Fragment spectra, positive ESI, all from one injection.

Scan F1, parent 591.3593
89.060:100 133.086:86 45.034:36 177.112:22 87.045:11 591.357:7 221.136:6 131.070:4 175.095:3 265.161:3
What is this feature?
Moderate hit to HO-PEG13-OH, OCCOCCOCCOCCOCCOCCOCCOCCOCCOCCOCCOCCOCCO; C26H54O14 as [M+H]+. The formula is firmer than the structure. Observed at 1435 s.
Assigned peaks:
- 87.045 C4H7O2+
- 89.060 C4H9O2+
- 131.070 C6H11O3+
- 133.086 C6H13O3+
- 175.095 C8H15O4+
- 177.112 C8H17O4+
- 591.357 precursor

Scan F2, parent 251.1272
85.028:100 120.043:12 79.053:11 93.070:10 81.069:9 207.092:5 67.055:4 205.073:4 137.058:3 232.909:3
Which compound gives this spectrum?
The ion is C14H19O4+. Observed at 1447 s.
Assigned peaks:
- 79.053 C6H7+
- 81.069 C6H9+
- 85.028 C4H5O2+
- 93.070 C7H9+

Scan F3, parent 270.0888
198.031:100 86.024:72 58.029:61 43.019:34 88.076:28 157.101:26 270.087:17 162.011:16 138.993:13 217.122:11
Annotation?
Ion C12H17NO4P+; neutral C12H16NO4P, RDBE 6; structure open. Observed at 1468 s.
Assigned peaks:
- 43.019 C2H3O+
- 58.029 C2H4NO+
- 88.076 C4H10NO+
- 198.031 C8H9NO3P+
- 270.087 precursor

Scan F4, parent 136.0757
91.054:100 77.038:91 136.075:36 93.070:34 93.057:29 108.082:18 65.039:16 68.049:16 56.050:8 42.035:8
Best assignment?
The ion is C8H10NO+. Observed at 1480 s.
Assigned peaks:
- 56.050 C3H6N+
- 65.039 C5H5+
- 68.049 C4H6N+
- 77.038 C6H5+
- 91.054 C7H7+
- 93.070 C7H9+
- 136.075 precursor

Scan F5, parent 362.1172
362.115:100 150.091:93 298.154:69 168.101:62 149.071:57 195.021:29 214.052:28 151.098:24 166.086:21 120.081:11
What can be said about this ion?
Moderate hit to Omeprazole sulfone, COc1ccc2[nH]c(S(=O)(=O)Cc3ncc(C)c(OC)c3C)nc2c1; C17H19N3O4S as [M+H]+. The formula is firmer than the structure. Belongs to Organoheterocyclic compounds > Benzimidazoles. Observed at 1487 s.
Assigned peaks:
- 120.081 C8H10N+
- 149.071 C8H9N2O+
- 150.091 C9H12NO+
- 151.098 C9H13NO+•
- 166.086 C9H12NO2+
- 168.101 C9H14NO2+
- 195.021 C8H7N2O2S+
- 214.052 C9H12NO3S+
- 298.154 C17H20N3O2+
- 362.115 precursor

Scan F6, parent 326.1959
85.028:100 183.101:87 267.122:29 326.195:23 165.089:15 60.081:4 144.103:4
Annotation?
acylcarnitine; CAR 10:3;O; C17H27NO5; [M+H]+. Only the carbons, unsaturation and extra oxygens of the chain are known. Observed at 1492 s.
Assigned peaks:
- 60.081 C3H10N+
- 85.028 C4H5O2+
- 183.101 C10H15O3+
- 267.122 C14H19O5+
- 326.195 precursor

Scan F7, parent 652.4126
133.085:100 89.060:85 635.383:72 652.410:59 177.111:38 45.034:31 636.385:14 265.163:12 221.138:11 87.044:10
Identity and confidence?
Formula C28H58O15, ion [M+NH4]+. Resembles HO-PEG14-OH (C(COCCOCCOCCOCCOCCOCCOCCOCCOCCO)OCCOCCOCCOCCO) but not peak for peak; possibly an isomer. Observed at 1500 s.
Assigned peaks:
- 87.044 C4H7O2+
- 89.060 C4H9O2+
- 133.085 C6H13O3+
- 177.111 C8H17O4+
- 221.138 C10H21O5+
- 652.410 precursor

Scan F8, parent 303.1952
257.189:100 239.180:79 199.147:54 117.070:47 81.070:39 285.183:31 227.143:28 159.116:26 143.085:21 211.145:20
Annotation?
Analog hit: parthenolide | C=C1C(=O)OC2C1CCC(C)=CCCC1(C)OC21 | [M+H]+ | delta +54.0470 | +C4H6. 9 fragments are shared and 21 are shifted. Likely C19H26O3, observed as [M+H]+. The formula is firmer than the structure. Observed at 1507 s.
Assigned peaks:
- 81.070 C6H9+
- 117.070 C9H9+
- 143.085 C11H11+
- 159.116 C12H15+
- 199.147 C15H19+
- 227.143 C16H19O+
- 239.180 C18H23+
- 257.189 C18H25O+
- 285.183 C19H25O2+

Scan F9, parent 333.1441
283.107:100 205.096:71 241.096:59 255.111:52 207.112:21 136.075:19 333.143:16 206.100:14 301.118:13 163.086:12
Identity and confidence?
Best ion formula, uncertain: C17H21N2O5+. Observed at 1507 s.
Assigned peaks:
- 136.075 C8H10NO+
- 163.086 C9H11N2O+
- 205.096 C11H13N2O2+
- 207.112 C11H15N2O2+
- 241.096 C14H13N2O2+
- 255.111 C15H15N2O2+
- 283.107 C16H15N2O3+
- 301.118 C16H17N2O4+
- 333.143 precursor

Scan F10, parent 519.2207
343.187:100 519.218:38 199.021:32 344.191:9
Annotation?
C25H36NaO10+; most likely C25H36O10 as [M+Na]+. No structure assigned. Observed at 1508 s.
Assigned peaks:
- 199.021 C6H8NaO6+
- 343.187 C19H28NaO4+
- 519.218 precursor

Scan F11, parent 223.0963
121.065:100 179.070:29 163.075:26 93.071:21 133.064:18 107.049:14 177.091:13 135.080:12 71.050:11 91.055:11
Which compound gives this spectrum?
C12H15O4+; most likely C12H14O4 as [M+H]+. No structure assigned. Observed at 1523 s.
Assigned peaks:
- 71.050 C4H7O+
- 91.055 C7H7+
- 107.049 C7H7O+
- 121.065 C8H9O+
- 133.064 C9H9O+
- 135.080 C9H11O+
- 163.075 C10H11O2+
- 177.091 C11H13O2+
- 179.070 C10H11O3+

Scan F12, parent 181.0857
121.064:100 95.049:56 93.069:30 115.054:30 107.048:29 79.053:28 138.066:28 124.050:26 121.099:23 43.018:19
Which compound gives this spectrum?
The ion is C10H13O3+. Possibly formed in the source. Observed at 1524 s.
Assigned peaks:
- 43.018 C2H3O+
- 79.053 C6H7+
- 93.069 C7H9+
- 95.049 C6H7O+
- 115.054 C9H7+
- 121.064 C8H9O+

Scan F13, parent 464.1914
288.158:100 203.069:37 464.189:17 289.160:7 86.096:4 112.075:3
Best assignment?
C23H30NO9+; most likely C23H29NO9 as [M+H]+. No structure assigned. Class: Organooxygen compounds. Observed at 1532 s.
Assigned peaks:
- 86.096 C5H12N+
- 288.158 C17H22NO3+
- 464.189 precursor
Candidates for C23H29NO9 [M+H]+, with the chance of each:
- COc1cc(C=CC=CC(=O)N2CCCCC2)ccc1OC1OC(C(=O)O)C(O)C(O)C1O (in silico) 0.21
- COc1ccc(C=CC=CC(=O)N2CCCCC2)cc1OC1OC(C(=O)O)C(O)C(O)C1O (in silico) 0.03
- other 0.76

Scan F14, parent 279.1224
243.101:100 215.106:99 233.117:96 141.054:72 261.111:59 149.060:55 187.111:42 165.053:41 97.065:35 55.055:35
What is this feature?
The ion is C15H19O5+. Observed at 1534 s.
Assigned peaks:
- 55.055 C4H7+
- 97.065 C6H9O+
- 141.054 C7H9O3+
- 149.060 C9H9O2+
- 187.111 C13H15O+
- 215.106 C14H15O2+
- 233.117 C14H17O3+
- 243.101 C15H15O3+
- 261.111 C15H17O4+

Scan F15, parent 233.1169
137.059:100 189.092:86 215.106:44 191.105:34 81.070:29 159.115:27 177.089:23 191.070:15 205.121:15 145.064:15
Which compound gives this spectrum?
The ion is C14H17O3+. Observed at 1537 s.
Assigned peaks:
- 81.070 C6H9+
- 137.059 C8H9O2+
- 145.064 C10H9O+
- 191.070 C11H11O3+
- 191.105 C12H15O2+
- 215.106 C14H15O2+
Candidates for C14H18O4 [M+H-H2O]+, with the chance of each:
- delta-CEHC, Cc1cc(O)cc2c1OC(C)(CCC(=O)O)CC2 0.17
- other 0.83

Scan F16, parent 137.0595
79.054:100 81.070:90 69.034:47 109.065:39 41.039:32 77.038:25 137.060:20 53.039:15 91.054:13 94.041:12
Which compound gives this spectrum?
The ion is C8H9O2+. Co-elutes with F15, which gives this ion as a fragment: possibly formed in the source. Observed at 1538 s.
Assigned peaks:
- 41.039 C3H5+
- 53.039 C4H5+
- 69.034 C4H5O+
- 77.038 C6H5+
- 79.054 C6H7+
- 81.070 C6H9+
- 91.054 C7H7+
- 94.041 C6H6O+•
- 109.065 C7H9O+
- 137.060 precursor

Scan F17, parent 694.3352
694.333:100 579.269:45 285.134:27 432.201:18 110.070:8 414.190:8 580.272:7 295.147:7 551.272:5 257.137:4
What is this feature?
C38H44N7O6+; most likely C38H43N7O6 as [M+H]+. No structure assigned. Class: Polypeptides. Observed at 1565 s.
Assigned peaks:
- 110.070 C5H8N3+
- 257.137 C13H21O5+
- 295.147 C23H19+
- 432.201 C24H26N5O3+
- 551.272 C29H37N5O6+•
- 579.269 C33H35N6O4+
- 694.333 precursor

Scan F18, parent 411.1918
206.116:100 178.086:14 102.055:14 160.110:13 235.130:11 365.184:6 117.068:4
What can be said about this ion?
[M+H]+ of C23H26N2O5: Quinaprilat, CC(NC(CCc1ccccc1)C(=O)O)C(=O)N1Cc2ccccc2CC1C(=O)O, or an isomer much like it. Class: Carboxylic acids and derivatives. Observed at 1578 s.
Assigned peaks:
- 102.055 C4H8NO2+
- 178.086 C10H12NO2+
- 206.116 C12H16NO2+
- 365.184 C22H25N2O3+
Candidates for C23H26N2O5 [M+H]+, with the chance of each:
- Quinaprilat, CC(NC(CCc1ccccc1)C(=O)O)C(=O)N1Cc2ccccc2CC1C(=O)O 0.94
- other 0.06

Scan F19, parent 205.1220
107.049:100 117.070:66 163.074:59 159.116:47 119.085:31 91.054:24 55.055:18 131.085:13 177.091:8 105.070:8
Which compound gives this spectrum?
The ion is C13H17O2+. Class: Phenylpropanoic acids. Observed at 1580 s.
Assigned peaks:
- 55.055 C4H7+
- 91.054 C7H7+
- 105.070 C8H9+
- 107.049 C7H7O+
- 117.070 C9H9+
- 119.085 C9H11+
- 131.085 C10H11+
- 159.116 C12H15+
- 163.074 C10H11O2+
- 177.091 C11H13O2+

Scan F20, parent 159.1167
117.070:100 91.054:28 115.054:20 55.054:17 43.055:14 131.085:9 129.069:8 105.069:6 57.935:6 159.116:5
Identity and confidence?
The ion is C12H15+. Possibly an in-source product of F19. Observed at 1583 s.
Assigned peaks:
- 43.055 C3H7+
- 55.054 C4H7+
- 91.054 C7H7+
- 105.069 C8H9+
- 115.054 C9H7+
- 117.070 C9H9+
- 129.069 C10H9+
- 131.085 C10H11+
- 159.116 precursor

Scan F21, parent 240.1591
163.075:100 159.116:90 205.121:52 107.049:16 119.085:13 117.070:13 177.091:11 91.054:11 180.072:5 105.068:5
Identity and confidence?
Tentative: 2-Hydroxyibuprofen (C13H18O3, [M+NH4]+), CC(C(=O)O)c1ccc(CC(C)(C)O)cc1, or a close isomer. Class: Phenylpropanoids and polyketides / Phenylpropanoic acids. Observed at 1584 s.
Assigned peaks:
- 91.054 C7H7+
- 107.049 C7H7O+
- 117.070 C9H9+
- 119.085 C9H11+
- 159.116 C12H15+
- 163.075 C10H11O2+
- 205.121 C13H17O2+

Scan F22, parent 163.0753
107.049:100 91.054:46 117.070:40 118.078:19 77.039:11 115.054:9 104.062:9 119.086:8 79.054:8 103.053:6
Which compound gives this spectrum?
The ion is C10H11O2+. May be an in-source fragment of F21. Observed at 1584 s.
Assigned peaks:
- 77.039 C6H5+
- 79.054 C6H7+
- 91.054 C7H7+
- 103.053 C8H7+
- 107.049 C7H7O+
- 115.054 C9H7+
- 117.070 C9H9+
- 118.078 C9H10+•
- 119.086 C9H11+

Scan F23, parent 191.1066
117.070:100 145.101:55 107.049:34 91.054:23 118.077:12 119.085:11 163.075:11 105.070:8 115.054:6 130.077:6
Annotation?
The ion is C12H15O2+. Possibly formed in the source. Observed at 1589 s.
Assigned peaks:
- 91.054 C7H7+
- 105.070 C8H9+
- 107.049 C7H7O+
- 115.054 C9H7+
- 117.070 C9H9+
- 118.077 C9H10+•
- 119.085 C9H11+
- 145.101 C11H13+
- 163.075 C10H11O2+

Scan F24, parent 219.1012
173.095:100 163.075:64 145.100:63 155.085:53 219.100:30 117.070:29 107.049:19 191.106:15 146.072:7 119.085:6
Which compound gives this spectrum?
The ion is C13H15O3+. Class: Phenylpropanoic acids. Observed at 1592 s.
Assigned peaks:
- 107.049 C7H7O+
- 117.070 C9H9+
- 119.085 C9H11+
- 145.100 C11H13+
- 155.085 C12H11+
- 163.075 C10H11O2+
- 173.095 C12H13O+
- 191.106 C12H15O2+
- 219.100 precursor

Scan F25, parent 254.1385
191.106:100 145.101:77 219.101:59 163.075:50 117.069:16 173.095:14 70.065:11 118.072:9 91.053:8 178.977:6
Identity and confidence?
Ibuprofen carboxy acid, CC(Cc1ccc(C(C)C(=O)O)cc1)C(=O)O; C13H16O4, [M+NH4]+. No standard was run. Class: Phenylpropanoic acids. Observed at 1593 s.
Assigned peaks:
- 117.069 C9H9+
- 145.101 C11H13+
- 163.075 C10H11O2+
- 173.095 C12H13O+
- 191.106 C12H15O2+
- 219.101 C13H15O3+
Candidates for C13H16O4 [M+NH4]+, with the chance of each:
- Ibuprofen carboxy acid, CC(Cc1ccc(C(C)C(=O)O)cc1)C(=O)O 0.97
- other 0.03

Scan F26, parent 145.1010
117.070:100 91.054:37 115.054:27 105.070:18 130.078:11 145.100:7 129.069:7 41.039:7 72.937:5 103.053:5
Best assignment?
The ion is C11H13+. Possibly an in-source product of F25. Observed at 1596 s.
Assigned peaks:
- 41.039 C3H5+
- 91.054 C7H7+
- 103.053 C8H7+
- 105.070 C8H9+
- 115.054 C9H7+
- 117.070 C9H9+
- 129.069 C10H9+
- 130.078 C10H10+•
- 145.100 precursor

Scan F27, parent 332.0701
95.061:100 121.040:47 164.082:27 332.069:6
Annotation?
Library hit: Piroxicam; C15H13N3O4S; [M+H]+; CN1C(C(O)=Nc2ccccn2)=C(O)c2ccccc2S1(=O)=O. Ambiguous: COC(=O)Nc1nc2ccc(S(=O)(=O)c3ccccc3)cc2[nH]1 fits too. Belongs to Organoheterocyclic compounds / Benzothiazines. Observed at 1597 s.
Assigned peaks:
- 95.061 C5H7N2+
- 121.040 C6H5N2O+
- 164.082 C8H10N3O+
- 332.069 precursor

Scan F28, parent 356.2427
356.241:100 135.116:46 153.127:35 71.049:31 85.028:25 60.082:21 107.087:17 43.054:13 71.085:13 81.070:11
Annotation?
Fragments are those of a acylcarnitine. Mass fits CAR 12:2;O, C19H33NO5, as [M+H]+. Observed at 1604 s.
Assigned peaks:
- 43.054 C3H7+
- 71.049 C4H7O+
- 71.085 C5H11+
- 81.070 C6H9+
- 85.028 C4H5O2+
- 135.116 C10H15+
- 153.127 C10H17O+
- 356.241 precursor

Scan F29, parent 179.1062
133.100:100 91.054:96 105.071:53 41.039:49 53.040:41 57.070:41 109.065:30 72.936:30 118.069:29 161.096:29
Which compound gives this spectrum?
The ion is C11H15O2+. Observed at 1607 s.
Assigned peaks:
- 41.039 C3H5+
- 57.070 C4H9+
- 91.054 C7H7+
- 109.065 C7H9O+
- 133.100 C10H13+
- 161.096 C11H13O+
Candidates, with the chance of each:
- Loliolide, CC1(C)CC(O)CC2(C)OC(=O)C=C12 as [M+H-H2O]+ 0.23
- CC12CCC(=O)C=C1CCCC2=O as [M+H]+ 0.07
- 4,7a-dimethyl-2,3,6,7-tetrahydroindene-1,5-dione, CC1=C2CCC(=O)C2(C)CCC1=O as [M+H]+ 0.07
- other 0.63

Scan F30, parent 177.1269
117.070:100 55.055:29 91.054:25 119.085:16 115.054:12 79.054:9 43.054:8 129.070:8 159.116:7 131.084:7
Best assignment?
The ion is C12H17O+. Observed at 1612 s.
Assigned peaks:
- 43.054 C3H7+
- 55.055 C4H7+
- 79.054 C6H7+
- 91.054 C7H7+
- 115.054 C9H7+
- 117.070 C9H9+
- 119.085 C9H11+
- 129.070 C10H9+
- 131.084 C10H11+
- 159.116 C12H15+

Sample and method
Sample origin: Homo sapiens
Instrument: 6545 Q-TOF LC/MS
Study: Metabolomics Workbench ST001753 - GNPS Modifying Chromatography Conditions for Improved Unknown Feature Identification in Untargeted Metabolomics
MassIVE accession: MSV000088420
